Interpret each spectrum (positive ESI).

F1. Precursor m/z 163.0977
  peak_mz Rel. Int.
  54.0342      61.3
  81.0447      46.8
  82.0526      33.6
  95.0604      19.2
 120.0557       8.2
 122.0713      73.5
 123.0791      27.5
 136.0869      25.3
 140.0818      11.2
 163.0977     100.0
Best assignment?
Fragments: 122.0713 C6H8N3+, 54.0342 C3H4N+. Ion formula C8H11N4+; adduct and structure open. (p = 1.00). Eluted at 4.2 min.

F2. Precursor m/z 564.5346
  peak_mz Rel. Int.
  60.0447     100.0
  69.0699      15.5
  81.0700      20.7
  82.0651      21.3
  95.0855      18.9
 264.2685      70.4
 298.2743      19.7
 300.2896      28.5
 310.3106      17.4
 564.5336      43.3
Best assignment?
Assigned ions: 300.2896 C18H38NO2+, 264.2685 C18H34N+, 60.0447 C2H6NO+. ceramide; Cer 18:1;O2/18:1; C36H69NO3; [M+H]+. Eluted at 4.3 min.

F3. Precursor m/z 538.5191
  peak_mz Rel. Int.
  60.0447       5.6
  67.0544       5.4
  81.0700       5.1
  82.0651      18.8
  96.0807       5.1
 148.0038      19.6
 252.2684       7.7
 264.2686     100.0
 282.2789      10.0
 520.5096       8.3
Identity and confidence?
Assigned ions: 520.5096 C34H66NO2+, 282.2789 C18H36NO+, 264.2686 C18H34N+, 252.2684 C17H34N+, 82.0651 C5H8N+, 60.0447 C2H6NO+. Lipid: Cer 18:1;O2/16:0 (C34H67NO3, [M+H]+). Eluted at 4.2 min.

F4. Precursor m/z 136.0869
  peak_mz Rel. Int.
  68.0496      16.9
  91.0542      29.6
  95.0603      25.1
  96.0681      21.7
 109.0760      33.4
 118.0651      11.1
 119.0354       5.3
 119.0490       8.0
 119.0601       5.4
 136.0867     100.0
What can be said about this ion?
Ion formula C7H10N3+; adduct and structure open. (p = 1.00). Eluted at 4.3 min.

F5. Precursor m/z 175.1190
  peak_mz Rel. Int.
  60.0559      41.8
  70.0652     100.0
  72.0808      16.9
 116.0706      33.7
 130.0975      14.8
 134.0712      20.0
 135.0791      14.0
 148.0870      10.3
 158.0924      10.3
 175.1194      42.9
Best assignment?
Fragment formulas: 158.0924 C6H12N3O2+, 130.0975 C5H12N3O+, 116.0706 C5H10NO2+, 72.0808 C4H10N+, 70.0652 C4H8N+. [M+H]+ of C6H14N4O2. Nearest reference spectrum Arginine, O=C(O)C(N)CCCNC(=N)N; the fit is partial, so an isomer is as likely. Belongs to Organic acids and derivatives > Carboxylic acids and derivatives. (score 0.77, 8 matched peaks). Eluted at 4.3 min.

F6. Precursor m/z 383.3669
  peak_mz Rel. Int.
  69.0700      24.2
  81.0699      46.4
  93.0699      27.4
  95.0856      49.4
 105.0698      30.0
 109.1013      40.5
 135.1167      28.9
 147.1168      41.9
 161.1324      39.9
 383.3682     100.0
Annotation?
Fragment formulas: 147.1168 C11H15+, 109.1013 C8H13+, 95.0856 C7H11+, 81.0699 C6H9+. Ion formula C28H47+; adduct and structure open. Likely class: Steroids and steroid derivatives. (p = 1.00). Eluted at 4.1 min.

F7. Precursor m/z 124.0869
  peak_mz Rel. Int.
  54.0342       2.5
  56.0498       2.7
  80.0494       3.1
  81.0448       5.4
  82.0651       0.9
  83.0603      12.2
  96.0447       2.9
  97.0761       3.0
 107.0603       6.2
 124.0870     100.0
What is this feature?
Fragment formulas: 107.0603 C6H7N2+, 83.0603 C4H7N2+, 81.0448 C4H5N2+. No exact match. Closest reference: 5-methylcytosine, Cc1cnc(=O)[nH]c1N ([M+H]+ 126.0662), shifted by -1.9793 (+CH2 -O). Likely C6H9N3, observed as [M+H]+. The scaffold is a hypothesis. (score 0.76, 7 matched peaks). Eluted at 4.2 min.

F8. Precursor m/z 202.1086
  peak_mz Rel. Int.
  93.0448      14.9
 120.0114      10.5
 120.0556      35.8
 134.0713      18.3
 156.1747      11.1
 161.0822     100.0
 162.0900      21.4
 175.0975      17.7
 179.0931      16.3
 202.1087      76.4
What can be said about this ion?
Fragments: 175.0975 C9H11N4+, 161.0822 C8H9N4+, 134.0713 C7H8N3+, 120.0556 C6H6N3+, 93.0448 C5H5N2+. Ion formula C10H12N5+; adduct and structure open. (p = 0.99). Eluted at 4.4 min.

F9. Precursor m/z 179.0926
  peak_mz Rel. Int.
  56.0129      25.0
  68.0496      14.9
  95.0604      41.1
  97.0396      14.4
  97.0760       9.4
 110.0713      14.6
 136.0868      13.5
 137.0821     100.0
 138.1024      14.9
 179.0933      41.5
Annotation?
Fragments: 137.0821 C6H9N4+, 95.0604 C5H7N2+. Ion formula C8H11N4O+; adduct and structure open. (p = 0.98). Eluted at 4.2 min.

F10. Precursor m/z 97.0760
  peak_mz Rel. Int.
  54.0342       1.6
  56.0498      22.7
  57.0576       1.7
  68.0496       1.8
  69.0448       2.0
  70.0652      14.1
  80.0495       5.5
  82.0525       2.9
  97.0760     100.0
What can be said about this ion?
Fragment formulas: 80.0495 C5H6N+, 70.0652 C4H8N+, 56.0498 C3H6N+. Ion formula C5H9N2+; adduct and structure open. (p = 1.00). Eluted at 4.4 min.

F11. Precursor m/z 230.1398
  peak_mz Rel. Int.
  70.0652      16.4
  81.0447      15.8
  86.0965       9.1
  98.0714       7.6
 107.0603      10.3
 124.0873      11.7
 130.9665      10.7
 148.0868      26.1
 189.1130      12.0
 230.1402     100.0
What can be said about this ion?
Peaks explained: 189.1130 C10H13N4+, 148.0868 C8H10N3+, 124.0873 C6H10N3+, 107.0603 C6H7N2+, 81.0447 C4H5N2+, 70.0652 C4H8N+. Ion formula C12H16N5+; adduct and structure open. (p = 0.96). Eluted at 4.3 min.

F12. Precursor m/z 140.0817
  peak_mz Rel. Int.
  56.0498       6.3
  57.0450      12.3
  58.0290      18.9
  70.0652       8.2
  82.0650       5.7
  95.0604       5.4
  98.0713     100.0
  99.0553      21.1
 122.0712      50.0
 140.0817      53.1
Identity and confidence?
C6H10N3O+; most likely C6H9N3O as [M+H]+. No structure assigned. (p = 0.85). Eluted at 4.3 min.

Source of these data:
Source: Mus musculus
Mass spectrometer: Q Exactive
Study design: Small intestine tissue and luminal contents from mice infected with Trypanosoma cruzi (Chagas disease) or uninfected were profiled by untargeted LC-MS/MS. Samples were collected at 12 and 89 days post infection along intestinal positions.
Run details: time: 12 days post infection; material: small intestine contents; method: C8 reverse phase, positive mode, Q Exactive ddMS2; treatment: Trypanosoma cruzi infection
Dataset: Mice GIMap Small-Intestine Positive
